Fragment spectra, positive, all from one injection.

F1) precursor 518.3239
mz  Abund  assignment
184.073  1000  C5H15NO4P+
104.107  808  C5H14NO+
518.324  297  precursor
500.313  103  C26H47NO6P+ loss of H2O
86.097  74  C5H12N+
What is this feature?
Level 3: LPC 18:3 | C26H48NO7P | [M+H]+. The chain is known only by its carbons and double bonds. Elutes at 455 s.

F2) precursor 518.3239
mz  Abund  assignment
184.073  1000  C5H15NO4P+
104.107  798  C5H14NO+
518.324  303  precursor
500.313  103  C26H47NO6P+ loss of H2O
86.097  66  C5H12N+
236.127  25
258.110  24
What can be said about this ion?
lysophosphatidylcholine; LPC 18:3; C26H48NO7P; [M+H]+. Elutes at 457 s.

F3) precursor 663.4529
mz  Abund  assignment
495.265  1000  C30H40O4P+
551.328  654  C34H48O4P+
607.390  361  C38H56O4P+ loss of C4H8
439.203  203  C26H32O4P+
663.451  100  precursor
383.140  28  C22H24O4P+
57.071  26
What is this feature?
Level 2: Tris(2,4-di-tert-butylphenyl)phosphate | C42H63O4P | [M+H]+ | c1cc(C(C)(C)C)cc(C(C)(C)C)c1OP(=O)(Oc1ccc(C(C)(C)C)cc1C(C)(C)C)Oc1ccc(C(C)(C)C)cc1C(C)(C)C. (Organic phosphoric acids and derivatives). Elutes at 456 s.

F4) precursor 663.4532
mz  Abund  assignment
495.265  1000  C30H40O4P+
551.328  651  C34H48O4P+
607.391  366  C38H56O4P+ loss of C4H8
439.203  238  C26H32O4P+
663.451  80  precursor
383.141  45  C22H24O4P+
57.071  32
Identity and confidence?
[M+H]+ of Tris(2,4-di-tert-butylphenyl)phosphate (C42H63O4P); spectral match. CC(C)(C)c1ccc(OP(=O)(Oc2ccc(C(C)(C)C)cc2C(C)(C)C)Oc2ccc(C(C)(C)C)cc2C(C)(C)C)c(C(C)(C)C)c1. (Organic phosphoric acids and derivatives). Elutes at 455 s.

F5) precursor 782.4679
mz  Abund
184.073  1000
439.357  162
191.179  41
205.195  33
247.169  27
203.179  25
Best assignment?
No confident match or formula. Elutes at 451 s.

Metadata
Source: Beta vulgaris
Instrument: Orbitrap Fusion
Run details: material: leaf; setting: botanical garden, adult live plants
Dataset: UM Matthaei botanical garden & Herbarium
